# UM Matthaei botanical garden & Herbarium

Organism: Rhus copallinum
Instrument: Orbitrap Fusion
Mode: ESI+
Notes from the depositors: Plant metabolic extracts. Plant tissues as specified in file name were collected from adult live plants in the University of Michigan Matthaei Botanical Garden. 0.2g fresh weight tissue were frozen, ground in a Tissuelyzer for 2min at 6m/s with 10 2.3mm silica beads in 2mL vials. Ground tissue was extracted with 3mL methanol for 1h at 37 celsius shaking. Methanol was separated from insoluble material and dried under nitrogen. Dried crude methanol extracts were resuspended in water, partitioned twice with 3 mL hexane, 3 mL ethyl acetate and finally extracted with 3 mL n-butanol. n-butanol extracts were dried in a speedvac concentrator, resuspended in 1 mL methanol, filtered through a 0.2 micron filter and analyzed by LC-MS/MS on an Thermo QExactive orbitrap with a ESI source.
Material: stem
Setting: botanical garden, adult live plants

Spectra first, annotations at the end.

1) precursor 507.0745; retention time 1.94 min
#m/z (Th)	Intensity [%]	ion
64.9463	1.9
70.0485	2.0
126.1290	2.2
153.0177	5.2	C7H5O4+
185.0430	2.6	C6H10NaO5+
334.2635	3.8
334.3006	6.0
337.0526	27.8	C13H14NaO9+ loss of C7H6O5
340.3485	2.7
345.1295	15.3
507.0744	100.0	C20H20NaO14+ precursor
2) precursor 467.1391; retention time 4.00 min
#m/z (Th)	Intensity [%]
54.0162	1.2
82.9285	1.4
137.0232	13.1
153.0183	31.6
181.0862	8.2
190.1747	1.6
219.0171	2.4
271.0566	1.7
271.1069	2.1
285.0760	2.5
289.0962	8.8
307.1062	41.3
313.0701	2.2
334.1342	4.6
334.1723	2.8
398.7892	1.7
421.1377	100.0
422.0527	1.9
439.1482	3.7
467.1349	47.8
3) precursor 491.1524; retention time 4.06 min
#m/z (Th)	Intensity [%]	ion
57.9614	1.8
205.0470	100.0	C9H10NaO4+
248.0646	3.0
261.9015	2.2
266.0762	62.2	C11H15NaO6+•
267.0844	12.2	C11H16NaO6+
271.0810	2.3
334.1394	5.0
334.1778	6.6
334.2384	2.8
422.1103	2.9
461.1430	6.0	C21H26NaO10+ loss of CH2O
491.1526	88.7	C22H28NaO11+ precursor
4) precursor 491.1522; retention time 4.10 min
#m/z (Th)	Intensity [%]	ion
110.8702	1.3
177.0521	1.5
205.0471	89.2	C9H10NaO4+
217.0448	1.6
231.0612	1.5
248.0655	1.4
266.0760	57.3	C11H15NaO6+•
267.0836	13.7	C11H16NaO6+
370.8026	1.6
399.1036	2.3
401.1218	3.3
431.1303	1.5
461.1415	4.2	C21H26NaO10+ loss of CH2O
491.1523	100.0	C22H28NaO11+ precursor
5) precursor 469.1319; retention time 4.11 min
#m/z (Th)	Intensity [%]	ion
53.9166	1.8
58.9461	2.0
123.0441	5.4	C7H7O2+
153.0177	2.2	C7H5O4+
155.0704	11.5	C8H11O3+
181.0491	4.1	C9H9O4+
183.0651	31.4	C9H11O4+
208.0724	2.4
209.0815	3.3	C11H13O4+
216.9252	2.6
225.0762	7.1	C11H13O5+
226.0837	3.5	C11H14O5+•
317.0843	21.3	C11H18NaO9+ loss of C8H8O3
334.1482	7.2
334.1877	4.9
334.2618	2.9
422.0557	3.5
469.1316	100.0	C19H26NaO12+ precursor
6) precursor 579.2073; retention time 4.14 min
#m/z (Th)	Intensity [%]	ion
98.9928	4.2
167.0706	50.4	C9H11O3+
172.8809	5.3
173.0597	7.8	C11H9O2+
181.0490	8.4	C9H9O4+
233.0799	9.7	C13H13O4+
235.0962	9.7	C13H15O4+
334.1398	14.4	C18H22O6+•
334.1785	10.1	C19H26O5+•
387.1421	43.7
417.1518	30.6
579.2075	100.0	C28H35O13+ precursor
7) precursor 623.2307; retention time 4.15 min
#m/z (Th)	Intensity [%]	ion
67.0245	1.6
92.1004	1.5
94.0909	1.6
129.1648	1.9	C9H21+
205.0477	4.5	C9H10NaO4+
234.0864	6.8	C11H15NaO4+•
249.0736	2.1	C11H14NaO5+
381.1175	10.2
395.1314	9.1	C17H24NaO9+
461.1790	26.0	C22H30NaO9+ loss of C6H10O5
468.4050	2.0
623.2303	100.0	C28H40NaO14+ precursor
8) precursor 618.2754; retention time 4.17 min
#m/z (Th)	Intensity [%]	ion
82.9145	1.2
93.0339	1.3
94.0548	1.1
149.0601	3.0
152.0030	1.1
153.0185	1.9
153.0906	2.2
163.0755	2.7
167.0703	3.1
177.0546	5.1	C10H9O3+
181.0866	7.2	C10H13O3+
193.0859	19.3	C11H13O3+
195.0650	1.6
195.1017	3.5
209.0808	58.4	C11H13O4+
211.0964	100.0	C11H15O4+
227.0550	2.5
275.8566	1.4
334.1220	2.9
334.1597	2.2
583.7616	1.3

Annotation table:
1 (507.0745): Composition C20H20NaO14+; not identified further. Estimated probability 1.00.
Chance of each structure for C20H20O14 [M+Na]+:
- 13% O=C(OCC1OC(OC(=O)c2cc(O)c(O)c(O)c2)C(O)C(O)C1O)c1cc(O)c(O)c(O)c1
- 4% O=CC(O)(COC(=O)c1cc(O)c(O)c(O)c1)C(O)C(O)COC(=O)c1cc(O)c(O)c(O)c1
- 3% O=C(OCC(O)C(O)C(OC(=O)c1cc(O)c(O)c(O)c1)C(=O)CO)c1cc(O)c(O)c(O)c1
- 80% none of these
2 (467.1391): Not annotated.
3 (491.1524): Ion C22H28NaO11+, likely [M+Na]+ of C22H28O11; structure open.
Chance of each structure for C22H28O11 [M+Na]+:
- 19% COc1cc(C(=O)C(CO)Oc2c(OC)cc(C(O)C(O)CO)cc2OC)cc(OC)c1O (in silico)
- 81% none of these
4 (491.1522): Ion C22H28NaO11+, likely [M+Na]+ of C22H28O11; structure open.
Chance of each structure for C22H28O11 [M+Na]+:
- 19% COc1cc(C(=O)C(CO)Oc2c(OC)cc(C(O)C(O)CO)cc2OC)cc(OC)c1O (in silico)
- 81% none of these
5 (469.1319): Ion C19H26NaO12+, likely [M+Na]+ of C19H26O12; structure open.
6 (579.2073): Composition C28H35O13+; not identified further.
Chance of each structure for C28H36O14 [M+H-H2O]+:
- 15% COc1cc(C2OCC3(OC4OC(CO)C(O)C(O)C4O)C(c4cc(OC)c(O)c(OC)c4)OCC23)cc(OC)c1O
- 85% none of these
7 (623.2307): Ion C28H40NaO14+, likely [M+Na]+ of C28H40O14; structure open. Estimated probability 0.98.
Chance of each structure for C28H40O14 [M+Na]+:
- 16% COc1cc(CCCO)cc(OC)c1OC(CO)C(O)c1cc(OC)c(OC2OC(CO)C(O)C(O)C2O)c(OC)c1 (in silico)
- 84% none of these
8 (618.2754): Ion C28H44NO14+, likely [M+NH4]+ of C28H40O14; structure open.
Chance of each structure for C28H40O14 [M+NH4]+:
- 6% COc1cc(C(OC2OC(CO)C(O)C(O)C2O)C(CO)Oc2c(OC)cc(CCCO)cc2OC)cc(OC)c1O (in silico)
- 4% COc1cc(CCCO)cc(OC)c1OC(CO)C(O)c1cc(OC)c(OC2OC(CO)C(O)C(O)C2O)c(OC)c1 (in silico)
- 3% COc1cc(C(O)C(COC2OC(CO)C(O)C(O)C2O)Oc2c(OC)cc(CCCO)cc2OC)cc(OC)c1O (in silico)
- 87% none of these
